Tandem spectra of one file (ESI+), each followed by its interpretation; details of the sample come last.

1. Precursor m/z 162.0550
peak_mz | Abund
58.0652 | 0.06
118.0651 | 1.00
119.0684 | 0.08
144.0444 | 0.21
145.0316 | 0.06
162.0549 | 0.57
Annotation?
C9H8NO2+; most likely C9H7NO2 as [M+H]+. No structure assigned. Estimated probability 0.99. RT 361 s. Energy setting: 35.
Assigned peaks: 118.0651 C8H8N+ (CO2 lost) | 144.0444 C9H6NO+ (H2O lost) | 162.0549 precursor

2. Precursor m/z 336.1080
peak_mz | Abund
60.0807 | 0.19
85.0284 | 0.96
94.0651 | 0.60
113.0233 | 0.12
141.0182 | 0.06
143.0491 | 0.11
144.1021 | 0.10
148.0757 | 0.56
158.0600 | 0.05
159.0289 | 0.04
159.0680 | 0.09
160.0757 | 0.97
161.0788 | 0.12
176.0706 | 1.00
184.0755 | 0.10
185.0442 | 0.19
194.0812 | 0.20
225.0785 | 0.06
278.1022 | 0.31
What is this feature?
Ion formula C16H18NO7+; adduct and structure open. Estimated probability 1.00. RT 361 s. Energy setting: 35.
Assigned peaks: 60.0807 C3H10N+ | 85.0284 C4H5O2+ | 94.0651 C6H8N+ | 113.0233 C5H5O3+ | 141.0182 C6H5O4+ | 143.0491 C10H7O+ | 148.0757 C9H10NO+ | 158.0600 C10H8NO+ | 159.0289 C6H7O5+ | 160.0757 C10H10NO+ | 176.0706 C10H10NO2+ | 184.0755 C12H10NO+ | 185.0442 C8H9O5+ | 194.0812 C10H12NO3+ | 278.1022 C14H16NO5+ (C2H2O2 lost)

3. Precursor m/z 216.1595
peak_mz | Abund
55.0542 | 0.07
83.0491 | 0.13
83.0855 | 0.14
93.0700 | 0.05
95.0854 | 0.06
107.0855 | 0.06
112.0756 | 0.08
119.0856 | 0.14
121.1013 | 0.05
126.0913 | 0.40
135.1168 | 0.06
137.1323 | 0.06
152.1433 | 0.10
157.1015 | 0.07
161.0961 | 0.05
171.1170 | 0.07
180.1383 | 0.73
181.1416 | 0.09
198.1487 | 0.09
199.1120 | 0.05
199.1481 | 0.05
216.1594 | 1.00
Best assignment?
Ion formula C11H22NO3+; adduct and structure open. Estimated probability 1.00. RT 366 s. Energy setting: 35.
Assigned peaks: 55.0542 C4H7+ | 83.0491 C5H7O+ | 83.0855 C6H11+ | 93.0700 C7H9+ | 95.0854 C7H11+ | 107.0855 C8H11+ | 112.0756 C6H10NO+ | 119.0856 C9H11+ (C2H11NO3 lost) | 121.1013 C9H13+ (C2H9NO3 lost) | 126.0913 C7H12NO+ (C4H10O2 lost) | 135.1168 C10H15+ (CH7NO3 lost) | 137.1323 C10H17+ (CH5NO3 lost) | 152.1433 C10H18N+ (CH2O2 + H2O lost) | 180.1383 C11H18NO+ (2 H2O lost) | 198.1487 C11H20NO2+ (H2O lost) | 216.1594 precursor

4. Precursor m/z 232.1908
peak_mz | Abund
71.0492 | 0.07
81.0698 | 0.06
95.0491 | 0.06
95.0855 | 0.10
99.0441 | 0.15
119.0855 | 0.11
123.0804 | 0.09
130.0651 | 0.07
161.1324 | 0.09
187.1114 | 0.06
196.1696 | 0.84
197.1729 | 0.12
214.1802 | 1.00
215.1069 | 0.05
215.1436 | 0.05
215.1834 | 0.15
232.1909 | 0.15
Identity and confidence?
C12H26NO3+; most likely C12H25NO3 as [M+H]+. No structure assigned. Estimated probability 0.79. RT 369 s. Energy setting: 35.
Assigned peaks: 71.0492 C4H7O+ | 81.0698 C6H9+ | 95.0491 C6H7O+ | 95.0855 C7H11+ | 99.0441 C5H7O2+ | 119.0855 C9H11+ | 123.0804 C8H11O+ | 161.1324 C12H17+ (H9NO3 lost) | 196.1696 C12H22NO+ (2 H2O lost) | 214.1802 C12H24NO2+ (H2O lost) | 232.1909 precursor

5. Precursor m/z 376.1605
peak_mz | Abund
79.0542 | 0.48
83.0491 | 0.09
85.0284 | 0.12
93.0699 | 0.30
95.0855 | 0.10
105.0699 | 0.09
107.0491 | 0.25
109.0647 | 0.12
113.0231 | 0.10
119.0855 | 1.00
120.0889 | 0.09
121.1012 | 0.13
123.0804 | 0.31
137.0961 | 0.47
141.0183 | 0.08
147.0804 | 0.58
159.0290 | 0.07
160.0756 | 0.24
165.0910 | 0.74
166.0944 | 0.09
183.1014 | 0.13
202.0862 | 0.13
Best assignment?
Ion formula C16H26NO9+; adduct and structure open. Estimated probability 1.00. RT 370 s. Energy setting: 35.
Assigned peaks: 79.0542 C6H7+ | 83.0491 C5H7O+ | 85.0284 C4H5O2+ | 93.0699 C7H9+ | 95.0855 C7H11+ | 105.0699 C8H9+ | 107.0491 C7H7O+ | 109.0647 C7H9O+ | 113.0231 C5H5O3+ | 119.0855 C9H11+ | 121.1012 C9H13+ | 123.0804 C8H11O+ | 137.0961 C9H13O+ | 141.0183 C6H5O4+ | 147.0804 C10H11O+ | 159.0290 C6H7O5+ | 160.0756 C10H10NO+ | 165.0910 C10H13O2+ | 183.1014 C10H15O3+ | 202.0862 C12H12NO2+

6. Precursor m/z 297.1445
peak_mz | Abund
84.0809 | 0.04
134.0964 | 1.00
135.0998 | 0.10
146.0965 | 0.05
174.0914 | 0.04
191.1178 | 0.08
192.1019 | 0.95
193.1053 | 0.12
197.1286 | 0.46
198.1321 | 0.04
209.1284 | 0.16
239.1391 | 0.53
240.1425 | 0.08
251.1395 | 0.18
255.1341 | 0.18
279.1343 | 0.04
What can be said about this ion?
C14H21N2O5+; most likely C14H20N2O5 as [M+H]+. No structure assigned. Estimated probability 0.99. RT 372 s. Energy setting: 35.
Possible structures for C14H20N2O5 [M+H]+ (probability): CC(=O)NC(CCCCn1cccc1C(=O)CO)C(=O)O (in silico), p=0.11 | CC(=O)NC(CCCCn1c(C=O)ccc1CO)C(=O)O (in silico), p=0.03 | something else, p=0.86
Assigned peaks: 84.0809 C5H10N+ | 134.0964 C9H12N+ | 146.0965 C10H12N+ | 174.0914 C11H12NO+ | 191.1178 C11H15N2O+ | 192.1019 C11H14NO2+ | 197.1286 C10H17N2O2+ | 209.1284 C11H17N2O2+ (C3H4O3 lost) | 239.1391 C12H19N2O3+ (C2H2O2 lost) | 251.1395 C13H19N2O3+ (CH2O2 lost) | 255.1341 C12H19N2O4+ (C2H2O lost) | 279.1343 C14H19N2O4+ (H2O lost)

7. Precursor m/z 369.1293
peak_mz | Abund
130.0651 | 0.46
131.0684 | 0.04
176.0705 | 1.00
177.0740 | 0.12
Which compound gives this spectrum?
C16H21N2O8+; most likely C16H17NO8 as [M+NH4]+. No structure assigned. Estimated probability 0.99. RT 373 s. Energy setting: 35.
Possible structures for C16H17NO8 [M+NH4]+ (probability): O=C(O)Cc1cn(C2OC(C(=O)O)C(O)C(O)C2O)c2ccccc12 (in silico), p=0.13 | Indolylacetylglucuronide, O=C(Cc1c[nH]c2ccccc12)OC1OC(C(=O)O)C(O)C(O)C1O, p=0.05 | something else, p=0.82
Assigned peaks: 130.0651 C9H8N+ | 176.0705 C10H10NO2+

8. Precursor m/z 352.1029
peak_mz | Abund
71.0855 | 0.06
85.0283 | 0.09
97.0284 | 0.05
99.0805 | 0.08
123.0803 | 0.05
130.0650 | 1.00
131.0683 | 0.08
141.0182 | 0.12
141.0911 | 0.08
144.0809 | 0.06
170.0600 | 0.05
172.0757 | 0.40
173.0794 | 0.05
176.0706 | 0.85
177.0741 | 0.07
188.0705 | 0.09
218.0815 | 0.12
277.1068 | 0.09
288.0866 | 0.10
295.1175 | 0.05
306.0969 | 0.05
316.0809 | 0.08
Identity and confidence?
Ion formula C16H18NO8+; adduct and structure open. Estimated probability 1.00. RT 374 s. Energy setting: 35.
Assigned peaks: 71.0855 C5H11+ | 85.0283 C4H5O2+ | 97.0284 C5H5O2+ | 99.0805 C6H11O+ | 123.0803 C8H11O+ | 130.0650 C9H8N+ | 141.0182 C6H5O4+ | 141.0911 C8H13O2+ | 144.0809 C10H10N+ | 170.0600 C11H8NO+ | 172.0757 C11H10NO+ | 176.0706 C10H10NO2+ | 188.0705 C11H10NO2+ | 218.0815 C12H12NO3+ | 277.1068 C15H17O5+ (CHNO3 lost) | 288.0866 C15H14NO5+ (CH2O2 + H2O lost) | 306.0969 C15H16NO6+ (CH2O2 lost) | 316.0809 C16H14NO6+ (2 H2O lost)

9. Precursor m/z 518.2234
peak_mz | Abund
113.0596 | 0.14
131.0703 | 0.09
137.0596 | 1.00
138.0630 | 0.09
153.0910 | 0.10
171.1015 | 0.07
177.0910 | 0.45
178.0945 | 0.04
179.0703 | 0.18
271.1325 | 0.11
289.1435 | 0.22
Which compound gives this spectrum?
C23H36NO12+; most likely C23H32O12 as [M+NH4]+. No structure assigned. Estimated probability 0.98. RT 375 s. Energy setting: 35.
Assigned peaks: 113.0596 C6H9O2+ | 131.0703 C6H11O3+ | 137.0596 C8H9O2+ | 153.0910 C9H13O2+ | 171.1015 C9H15O3+ | 177.0910 C11H13O2+ | 179.0703 C10H11O3+ | 271.1325 C17H19O3+ | 289.1435 C17H21O4+

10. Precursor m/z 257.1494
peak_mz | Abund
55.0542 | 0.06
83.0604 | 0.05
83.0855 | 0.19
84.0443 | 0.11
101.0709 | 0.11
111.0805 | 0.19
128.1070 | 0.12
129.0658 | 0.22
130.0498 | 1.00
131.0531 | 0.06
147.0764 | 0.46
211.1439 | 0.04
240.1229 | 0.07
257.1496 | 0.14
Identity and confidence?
C12H21N2O4+; most likely C12H20N2O4 as [M+H]+. No structure assigned. Estimated probability 0.74. RT 377 s. Energy setting: 35.
Possible structures for C12H20N2O4 [M+H]+ (probability): N(2)-[(2E)-3-methylhex-2-enoyl]-glutamine, CCCC(C)=CC(=O)NC(CCC(N)=O)C(=O)O, p=0.17 | 5-amino-2-(hept-2-enoylamino)-5-oxopentanoic acid, CCCCC=CC(=O)NC(CCC(N)=O)C(=O)O (in silico), p=0.06 | something else, p=0.77
Assigned peaks: 55.0542 C4H7+ | 83.0604 C4H7N2+ | 83.0855 C6H11+ | 84.0443 C4H6NO+ | 101.0709 C4H9N2O+ | 111.0805 C7H11O+ | 128.1070 C7H14NO+ | 129.0658 C5H9N2O2+ | 130.0498 C5H8NO3+ | 147.0764 C5H11N2O3+ | 211.1439 C11H19N2O2+ (CH2O2 lost) | 240.1229 C12H18NO4+ (NH3 lost) | 257.1496 precursor

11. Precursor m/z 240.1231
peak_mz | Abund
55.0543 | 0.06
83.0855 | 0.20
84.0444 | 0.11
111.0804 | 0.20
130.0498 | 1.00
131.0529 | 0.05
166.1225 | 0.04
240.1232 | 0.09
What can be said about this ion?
Ion formula C12H18NO4+; adduct and structure open. Likely class: Carboxylic acids and derivatives. Estimated probability 1.00. RT 377 s. Energy setting: 35.
Assigned peaks: 55.0543 C4H7+ | 83.0855 C6H11+ | 84.0444 C4H6NO+ | 111.0804 C7H11O+ | 130.0498 C5H8NO3+ | 166.1225 C10H16NO+ (C2H2O3 lost) | 240.1232 precursor

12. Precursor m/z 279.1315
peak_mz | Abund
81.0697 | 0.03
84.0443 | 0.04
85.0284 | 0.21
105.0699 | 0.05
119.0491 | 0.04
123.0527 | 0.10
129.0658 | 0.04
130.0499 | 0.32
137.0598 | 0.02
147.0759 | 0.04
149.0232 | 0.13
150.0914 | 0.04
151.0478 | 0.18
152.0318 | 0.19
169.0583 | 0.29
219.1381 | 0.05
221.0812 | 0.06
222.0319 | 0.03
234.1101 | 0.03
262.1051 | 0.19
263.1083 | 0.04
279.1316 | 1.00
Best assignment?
C12H20N2NaO4+; most likely C12H20N2O4 as [M+Na]+. No structure assigned. Estimated probability 0.99. RT 378 s. Energy setting: 35.
Possible structures for C12H20N2O4 [M+Na]+ (probability): 5-amino-2-(hept-2-enoylamino)-5-oxopentanoic acid, CCCCC=CC(=O)NC(CCC(N)=O)C(=O)O (in silico), p=0.09 | N(2)-[(2E)-3-methylhex-2-enoyl]-glutamine, CCCC(C)=CC(=O)NC(CCC(N)=O)C(=O)O, p=0.04 | something else, p=0.87
Assigned peaks: 81.0697 C6H9+ | 84.0443 C4H6NO+ | 85.0284 C4H5O2+ | 105.0699 C8H9+ | 119.0491 C8H7O+ | 123.0527 C4H8N2NaO+ | 129.0658 C5H9N2O2+ | 130.0499 C5H8NO3+ | 137.0598 C8H9O2+ | 147.0759 C5H11N2O3+ | 149.0232 C8H5O3+ | 150.0914 C9H12NO+ | 151.0478 C5H8N2NaO2+ | 152.0318 C5H7NNaO3+ | 169.0583 C5H10N2NaO3+ | 234.1101 C11H17NNaO3+ (CH3NO lost) | 262.1051 C12H17NNaO4+ (NH3 lost) | 279.1316 precursor

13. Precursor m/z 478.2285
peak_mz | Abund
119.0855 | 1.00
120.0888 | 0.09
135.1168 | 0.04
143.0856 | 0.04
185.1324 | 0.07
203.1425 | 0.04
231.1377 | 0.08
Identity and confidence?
Tentative composition C21H36NO11+. Estimated probability 0.51. RT 381 s. Energy setting: 35.
Assigned peaks: 119.0855 C9H11+ | 135.1168 C10H15+ | 143.0856 C11H11+ | 185.1324 C14H17+ | 203.1425 C14H19O+ | 231.1377 C15H19O2+

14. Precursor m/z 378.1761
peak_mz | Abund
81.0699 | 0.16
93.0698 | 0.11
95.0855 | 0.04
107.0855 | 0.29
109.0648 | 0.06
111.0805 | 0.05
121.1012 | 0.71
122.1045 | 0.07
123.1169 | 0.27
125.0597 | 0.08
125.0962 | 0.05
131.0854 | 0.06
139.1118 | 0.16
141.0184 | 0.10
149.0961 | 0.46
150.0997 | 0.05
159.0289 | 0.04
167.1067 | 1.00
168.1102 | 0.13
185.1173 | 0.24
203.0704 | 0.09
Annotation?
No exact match. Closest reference: [(2S,3R,4S,5S,6R)-3,4,5-trihydroxy-6-(hydroxymethyl)oxan-2-yl] (2E,6E)-8-hydroxy-2,6-dimethylocta-2,6-dienoate, CC(=CCO)CCC=C(C)C(=O)OC1OC(CO)C(O)C(O)C1O ([M+NH4]+ 364.1966), shifted by +13.9793 (+O -H2). Formula C16H24O9, [M+NH4]+. The scaffold is a hypothesis. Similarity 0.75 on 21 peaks. RT 382 s. Energy setting: 35.
Assigned peaks: 81.0699 C6H9+ | 93.0698 C7H9+ | 95.0855 C7H11+ | 107.0855 C8H11+ | 109.0648 C7H9O+ | 111.0805 C7H11O+ | 121.1012 C9H13+ | 123.1169 C9H15+ | 125.0597 C7H9O2+ | 131.0854 C10H11+ | 139.1118 C9H15O+ | 141.0184 C6H5O4+ | 149.0961 C10H13O+ | 159.0289 C6H7O5+ | 167.1067 C10H15O2+ | 185.1173 C10H17O3+

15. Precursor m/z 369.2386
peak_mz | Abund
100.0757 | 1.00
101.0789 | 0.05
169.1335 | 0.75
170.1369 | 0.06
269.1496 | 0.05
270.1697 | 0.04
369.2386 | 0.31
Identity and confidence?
Tentative composition C19H33N2O5+. Estimated probability 0.90. RT 383 s. Energy setting: 35.
Assigned peaks: 100.0757 C5H10NO+ | 169.1335 C9H17N2O+ | 269.1496 C13H21N2O4+ | 270.1697 C14H24NO4+ (C5H9NO lost) | 369.2386 precursor

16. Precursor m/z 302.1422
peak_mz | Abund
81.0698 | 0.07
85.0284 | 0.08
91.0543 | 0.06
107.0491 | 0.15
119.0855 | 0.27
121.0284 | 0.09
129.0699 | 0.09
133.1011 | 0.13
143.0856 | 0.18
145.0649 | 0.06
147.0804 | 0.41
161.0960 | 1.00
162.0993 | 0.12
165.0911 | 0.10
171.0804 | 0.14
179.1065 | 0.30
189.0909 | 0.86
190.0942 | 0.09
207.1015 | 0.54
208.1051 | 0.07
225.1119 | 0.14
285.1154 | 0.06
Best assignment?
Ion formula C14H24NO4S+; adduct and structure open. Estimated probability 0.92. RT 386 s. Energy setting: 35.
Assigned peaks: 81.0698 C6H9+ | 85.0284 C4H5O2+ | 91.0543 C7H7+ | 107.0491 C7H7O+ | 119.0855 C9H11+ | 121.0284 C7H5O2+ | 129.0699 C10H9+ | 133.1011 C10H13+ | 143.0856 C11H11+ | 145.0649 C10H9O+ | 147.0804 C10H11O+ | 161.0960 C11H13O+ | 165.0911 C10H13O2+ | 171.0804 C12H11O+ | 179.1065 C11H15O2+ | 189.0909 C12H13O2+ | 207.1015 C12H15O3+ (C2H9NOS lost) | 225.1119 C12H17O4+ (C2H7NS lost) | 285.1154 C14H21O4S+ (NH3 lost)

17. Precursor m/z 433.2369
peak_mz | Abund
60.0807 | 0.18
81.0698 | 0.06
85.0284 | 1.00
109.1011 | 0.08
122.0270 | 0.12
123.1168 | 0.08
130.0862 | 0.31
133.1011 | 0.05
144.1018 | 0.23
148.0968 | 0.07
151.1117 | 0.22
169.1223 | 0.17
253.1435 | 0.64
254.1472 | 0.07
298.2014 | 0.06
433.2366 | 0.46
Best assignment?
C20H37N2O6S+; most likely C20H36N2O6S as [M+H]+. No structure assigned. Estimated probability 0.93. RT 387 s. Energy setting: 35.
Possible structures for C20H36N2O6S [M+H]+ (probability): CCCCCC=CC(CC(=O)OC(CC(=O)[O-])C[N+](C)(C)C)SCC(N)C(=O)O (in silico), p=0.14 | CCCCCC=CC(CC(=O)OC(CCC(=O)[O-])[N+](C)(C)C)SCC(N)C(=O)O (in silico), p=0.03 | something else, p=0.83
Assigned peaks: 60.0807 C3H10N+ | 81.0698 C6H9+ | 85.0284 C4H5O2+ | 109.1011 C8H13+ | 122.0270 C3H8NO2S+ | 123.1168 C9H15+ | 130.0862 C6H12NO2+ | 133.1011 C10H13+ | 144.1018 C7H14NO2+ | 148.0968 C6H14NO3+ | 151.1117 C10H15O+ | 169.1223 C10H17O2+ | 253.1435 C14H21O4+ | 298.2014 C16H28NO4+ | 433.2366 precursor

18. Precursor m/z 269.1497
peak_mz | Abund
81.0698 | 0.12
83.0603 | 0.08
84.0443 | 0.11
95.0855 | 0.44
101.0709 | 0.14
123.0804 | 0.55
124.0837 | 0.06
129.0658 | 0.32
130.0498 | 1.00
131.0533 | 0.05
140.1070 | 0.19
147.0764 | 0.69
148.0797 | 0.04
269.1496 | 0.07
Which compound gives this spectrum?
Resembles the [M+H]+ spectrum of a known compound (CCCCC=CC(=O)NC(CCC(N)=O)C(=O)O, m/z 257.1496); the precursor differs by +C. Formula C13H20N2O4, [M+H]+. RT 388 s. Energy setting: 35.
Assigned peaks: 81.0698 C6H9+ | 83.0603 C4H7N2+ | 84.0443 C4H6NO+ | 95.0855 C7H11+ | 101.0709 C4H9N2O+ | 123.0804 C8H11O+ | 129.0658 C5H9N2O2+ | 130.0498 C5H8NO3+ | 140.1070 C8H14NO+ | 147.0764 C5H11N2O3+ | 269.1496 precursor

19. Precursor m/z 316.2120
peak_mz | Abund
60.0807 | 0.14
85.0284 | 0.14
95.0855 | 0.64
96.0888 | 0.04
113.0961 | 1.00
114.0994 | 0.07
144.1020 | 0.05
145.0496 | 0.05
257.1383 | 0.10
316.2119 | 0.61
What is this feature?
C16H30NO5+; most likely C16H29NO5 as [M+H]+. No structure assigned. Estimated probability 0.90. RT 391 s. Energy setting: 35.
Assigned peaks: 60.0807 C3H10N+ | 85.0284 C4H5O2+ | 95.0855 C7H11+ | 113.0961 C7H13O+ | 144.1020 C7H14NO2+ | 145.0496 C6H9O4+ | 257.1383 C13H21O5+ (C3H9N lost) | 316.2119 precursor

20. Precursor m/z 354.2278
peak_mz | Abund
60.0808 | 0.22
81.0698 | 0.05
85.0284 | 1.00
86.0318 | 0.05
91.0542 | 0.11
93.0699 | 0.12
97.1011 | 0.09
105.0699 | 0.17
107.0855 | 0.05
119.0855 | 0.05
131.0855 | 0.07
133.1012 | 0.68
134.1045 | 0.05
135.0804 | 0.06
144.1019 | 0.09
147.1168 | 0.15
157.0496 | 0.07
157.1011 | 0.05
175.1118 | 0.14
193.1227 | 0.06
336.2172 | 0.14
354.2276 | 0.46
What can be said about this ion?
Level 3: CAR 12:3;O | C19H31NO5 | [M+H]+. Only the carbons, unsaturation and extra oxygens of the chain are known. RT 396 s. Energy setting: 35.
Assigned peaks: 60.0808 C3H10N+ | 81.0698 C6H9+ | 85.0284 C4H5O2+ | 91.0542 C7H7+ | 93.0699 C7H9+ | 97.1011 C7H13+ | 105.0699 C8H9+ | 107.0855 C8H11+ | 119.0855 C9H11+ | 131.0855 C10H11+ | 133.1012 C10H13+ | 135.0804 C9H11O+ | 144.1019 C7H14NO2+ | 147.1168 C11H15+ | 157.0496 C7H9O4+ | 157.1011 C12H13+ | 175.1118 C12H15O+ | 193.1227 C12H17O2+ | 336.2172 C19H30NO4+ (H2O lost) | 354.2276 precursor

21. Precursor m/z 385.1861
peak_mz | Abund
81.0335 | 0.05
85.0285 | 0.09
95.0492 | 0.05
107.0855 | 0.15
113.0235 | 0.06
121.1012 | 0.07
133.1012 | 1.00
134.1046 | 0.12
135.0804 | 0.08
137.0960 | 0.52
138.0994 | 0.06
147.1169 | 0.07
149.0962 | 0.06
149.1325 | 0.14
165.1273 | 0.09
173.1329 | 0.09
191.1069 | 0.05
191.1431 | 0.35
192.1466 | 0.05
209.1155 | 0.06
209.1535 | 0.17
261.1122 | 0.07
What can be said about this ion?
C19H29O8+; most likely C19H28O8 as [M+H]+. No structure assigned. Likely class: Fatty Acyls. Estimated probability 0.89. RT 398 s. Energy setting: 35.
Possible structures for C19H28O8 [M+H]+ (probability): CC1=CC(=O)CC(C)(C)C1C=CC(C)OC1OC(C(=O)O)C(O)C(O)C1O (in silico), p=0.13 | something else, p=0.87
Assigned peaks: 81.0335 C5H5O+ | 85.0285 C4H5O2+ | 95.0492 C6H7O+ | 107.0855 C8H11+ | 113.0235 C5H5O3+ | 121.1012 C9H13+ | 133.1012 C10H13+ | 135.0804 C9H11O+ | 137.0960 C9H13O+ | 147.1169 C11H15+ | 149.0962 C10H13O+ | 149.1325 C11H17+ | 165.1273 C11H17O+ | 173.1329 C13H17+ | 191.1069 C12H15O2+ | 191.1431 C13H19O+ | 209.1535 C13H21O2+

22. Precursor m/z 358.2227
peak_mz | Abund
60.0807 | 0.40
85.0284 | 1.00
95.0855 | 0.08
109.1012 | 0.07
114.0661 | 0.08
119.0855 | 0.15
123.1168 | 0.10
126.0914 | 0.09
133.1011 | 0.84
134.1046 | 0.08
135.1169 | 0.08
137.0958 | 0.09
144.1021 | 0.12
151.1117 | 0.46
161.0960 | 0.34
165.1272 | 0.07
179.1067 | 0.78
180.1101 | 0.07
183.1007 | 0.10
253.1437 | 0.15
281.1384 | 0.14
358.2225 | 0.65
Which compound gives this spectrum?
acylcarnitine; CAR 11:2;O2; C18H31NO6; [M+H]+. RT 399 s. Energy setting: 35.
Assigned peaks: 60.0807 C3H10N+ | 85.0284 C4H5O2+ | 95.0855 C7H11+ | 109.1012 C8H13+ | 119.0855 C9H11+ | 123.1168 C9H15+ | 126.0914 C7H12NO+ | 133.1011 C10H13+ | 135.1169 C10H15+ | 137.0958 C9H13O+ | 144.1021 C7H14NO2+ | 151.1117 C10H15O+ | 161.0960 C11H13O+ | 165.1272 C11H17O+ | 179.1067 C11H15O2+ | 183.1007 C10H15O3+ | 253.1437 C14H21O4+ | 281.1384 C15H21O5+ (C3H11NO lost) | 358.2225 precursor

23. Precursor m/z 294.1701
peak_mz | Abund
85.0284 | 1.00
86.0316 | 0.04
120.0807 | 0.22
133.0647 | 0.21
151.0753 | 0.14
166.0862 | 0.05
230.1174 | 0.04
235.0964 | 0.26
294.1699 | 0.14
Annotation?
Ion formula C16H24NO4+; adduct and structure open. Estimated probability 0.99. RT 400 s. Energy setting: 35.
Assigned peaks: 85.0284 C4H5O2+ | 120.0807 C8H10N+ | 133.0647 C9H9O+ | 151.0753 C9H11O2+ | 166.0862 C9H12NO2+ | 230.1174 C14H16NO2+ (C2H8O2 lost) | 235.0964 C13H15O4+ (C3H9N lost) | 294.1699 precursor

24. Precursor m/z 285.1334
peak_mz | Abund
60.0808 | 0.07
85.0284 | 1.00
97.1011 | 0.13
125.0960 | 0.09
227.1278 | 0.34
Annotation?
Ion formula C14H21O6+; adduct and structure open. Estimated probability 0.94. RT 400 s. Energy setting: 35.
Assigned peaks: 85.0284 C4H5O2+ | 97.1011 C7H13+ | 125.0960 C8H13O+ | 227.1278 C12H19O4+ (C2H2O2 lost)

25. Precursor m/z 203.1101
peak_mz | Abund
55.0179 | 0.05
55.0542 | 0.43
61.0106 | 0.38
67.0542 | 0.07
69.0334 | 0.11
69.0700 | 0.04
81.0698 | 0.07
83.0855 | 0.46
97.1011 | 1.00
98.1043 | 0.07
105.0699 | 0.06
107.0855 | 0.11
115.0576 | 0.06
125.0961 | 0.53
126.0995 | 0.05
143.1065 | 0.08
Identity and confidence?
Ion formula C10H19O2S+; adduct and structure open. Estimated probability 0.98. RT 402 s. Energy setting: 35.
Assigned peaks: 55.0179 C3H3O+ | 55.0542 C4H7+ | 61.0106 C2H5S+ | 67.0542 C5H7+ | 69.0334 C4H5O+ | 69.0700 C5H9+ | 81.0698 C6H9+ | 83.0855 C6H11+ | 97.1011 C7H13+ | 105.0699 C8H9+ (C2H10O2S lost) | 107.0855 C8H11+ (C2H8O2S lost) | 115.0576 C6H11S+ (C4H8O2 lost) | 125.0961 C8H13O+ (C2H6OS lost) | 143.1065 C8H15O2+ (C2H4S lost)

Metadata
Instrument: Thermo Orbitrap Exploris 480
Run type: pooled QC
This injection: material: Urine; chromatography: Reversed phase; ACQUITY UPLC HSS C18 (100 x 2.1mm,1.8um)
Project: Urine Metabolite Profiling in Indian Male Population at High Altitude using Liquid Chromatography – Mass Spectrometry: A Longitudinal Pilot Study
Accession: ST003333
